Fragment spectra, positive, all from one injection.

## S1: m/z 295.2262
Dominant [over 50%] | 67.055 [C5H7+],277.216 [C18H29O2+]
Major [15 to 50%] | 55.055 [C4H7+],57.070 [C4H9+],69.070 [C5H9+],71.086 [C5H11+],79.055 [C6H7+],81.070 [C6H9+],83.086 [C6H11+],85.065 [C5H9O+],93.070 [C7H9+],95.086 [C7H11+],97.101 [C7H13+],99.081 [C6H11O+],107.085 [C8H11+],109.101 [C8H13+],121.101 [C9H13+],125.096 [C8H13O+],133.101 [C10H13+],135.117 [C10H15+],137.096 [C9H13O+],147.117 [C11H15+],149.133 [C11H17+],151.112 [C10H15O+],189.113,259.206 [C18H27O+]
Minor [4 to 15%] | 119.086 [C9H11+],161.133 [C12H17+]
Which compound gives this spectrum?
Ion formula C18H31O3+; adduct and structure open. Estimated probability 1.00. It comes off at 4.9 min.

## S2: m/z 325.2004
Dominant [over 50%] | 81.070 [C6H9+],109.065 [C7H9O+],289.179 [C18H25O3+]
Major [15 to 50%] | 107.049 [C7H7O+],159.081 [C11H11O+],241.142
Minor [4 to 15%] | 57.034,67.055 [C5H7+],79.054 [C6H7+],81.034 [C5H5O+],83.049 [C5H7O+],93.070 [C7H9+],95.085 [C7H11+],107.085 [C8H11+],111.044 [C6H7O2+],119.085 [C9H11+],123.080 [C8H11O+],125.096 [C8H13O+],133.101 [C10H13+],135.081 [C9H11O+],159.117 [C12H15+],161.096 [C11H13O+],177.127 [C12H17O+],187.112,233.153,261.185,271.170 [C18H23O2+],307.190 [C18H27O4+]
Best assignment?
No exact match. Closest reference: FA 18:2;O3 ([M+H-H2O]+ 311.2217), shifted by +13.9793 (+O -H2). That gives C18H29O5+. The link is tentative. It comes off at 4.9 min.

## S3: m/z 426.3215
Dominant [over 50%] | 355.263 [C24H35O2+],373.274 [C24H37O3+]
Major [15 to 50%] | 356.266,374.277
Minor [4 to 15%] | 81.070 [C6H9+],95.086 [C7H11+],105.070 [C8H9+],107.086 [C8H11+],109.101,119.085 [C9H11+],121.101 [C9H13+],133.101 [C10H13+],145.101 [C11H13+],147.117 [C11H15+],159.117 [C12H15+],161.133 [C12H17+],177.127,199.148 [C15H19+],207.138,211.148,213.164 [C16H21+],223.169,231.174,245.153,247.169,261.184,319.241,337.252 [C24H33O+]
Annotation?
[M+NH4]+ of C24H40O5. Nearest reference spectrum cholic acid, CC(CCC(=O)O)C1CCC2C3C(O)CC4CC(O)CCC4(C)C3CC(O)C12C; the fit is partial, so an isomer is as likely. It comes off at 4.9 min.

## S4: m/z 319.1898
Dominant [over 50%] | 165.091 [C10H13O2+]
Major [15 to 50%] | 203.107 [C13H15O2+],283.169 [C19H23O2+],301.179 [C19H25O3+]
Minor [4 to 15%] | 125.096 [C8H13O+],149.096 [C10H13O+],166.094,177.091 [C11H13O2+],189.091 [C12H13O2+],191.107 [C12H15O2+],205.122 [C13H17O2+],319.191 [C19H27O4+ precursor]
Trace [up to 4%] | 81.070,93.070,97.101,137.096,273.148,273.184
Annotation?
Ion formula C19H27O4+; adduct and structure open. Estimated probability 1.00. It comes off at 4.9 min.

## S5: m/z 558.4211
Dominant [over 50%] | 59.050 [C3H7O+]
Major [15 to 50%] | 117.091 [C6H13O2+]
Minor [4 to 15%] | 57.034 [C3H5O+],175.133 [C9H19O3+],233.175 [C12H25O4+]
Trace [up to 4%] | 115.075
Annotation?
[M+NH4]+ of C27H56O10: PPG (9), CC(O)COC(C)COC(C)COC(C)COC(C)COC(C)COC(C)COC(C)COC(C)CO. Class: Organooxygen compounds. Estimated probability 0.97. It comes off at 4.9 min.
Ranked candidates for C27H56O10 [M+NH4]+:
PPG (9), CC(O)COC(C)COC(C)COC(C)COC(C)COC(C)COC(C)COC(C)COC(C)CO, p=97%
other, p=3%

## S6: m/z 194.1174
Dominant [over 50%] | 135.044 [C8H7O2+],194.118 [C11H16NO2+ precursor]
Major [15 to 50%] | 58.066 [C3H8N+]
Trace [up to 4%] | 67.055 [C5H7+],81.070 [C6H9+],93.070 [C7H9+],107.049 [C7H7O+],111.968,136.048
Annotation?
Ion formula C11H16NO2+; adduct and structure open. Estimated probability 1.00. It comes off at 5.0 min.
Ranked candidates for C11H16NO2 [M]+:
(4-carboxyphenyl)methyl-trimethylazanium, C[N+](C)(C)Cc1ccc(C(=O)O)cc1, p=30%
other, p=70%

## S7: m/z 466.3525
Dominant [over 50%] | 413.305 [C27H41O3+]
Major [15 to 50%] | 395.294 [C27H39O2+]
Minor [4 to 15%] | 140.068,145.101 [C11H13+],269.190,396.298,414.309,466.349 [C27H48NO5+ precursor]
Trace [up to 4%] | 126.022,159.117 [C12H15+],377.286
What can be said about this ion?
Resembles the [M+NH4]+ spectrum of trihydroxycholestanoic acid (CC(CCCC(C)C1CCC2C3C(O)CC4CC(O)CCC4(C)C3CC(O)C12C)C(=O)O, m/z 468.3684); the precursor differs by -H2. That gives C27H44O5 ([M+NH4]+). Suggests two fewer hydrogens (one more ring or double bond). The link is tentative. It comes off at 5.0 min.

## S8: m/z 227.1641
Dominant [over 50%] | 71.049 [C4H7O+]
Major [15 to 50%] | 81.070 [C6H9+],95.086 [C7H11+]
Minor [4 to 15%] | 67.055 [C5H7+],79.054 [C6H7+],83.086 [C6H11+],84.960,93.070 [C7H9+],107.086 [C8H11+],133.101 [C10H13+],135.117 [C10H15+],149.132 [C11H17+],159.117 [C12H15+],162.007,163.940
Trace [up to 4%] | 91.054,111.081,117.070,131.086,163.002,177.127,181.951,209.118
Identity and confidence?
Ion formula C13H23O3+; adduct and structure open. Estimated probability 1.00. It comes off at 5.0 min.

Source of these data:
Organism: Mus musculus
Mass spectrometer: Q Exactive
Preparation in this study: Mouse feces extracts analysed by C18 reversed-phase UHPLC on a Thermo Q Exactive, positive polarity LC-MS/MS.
Medium: high-fat diet
Material: feces
Project: SEED - Fpr1
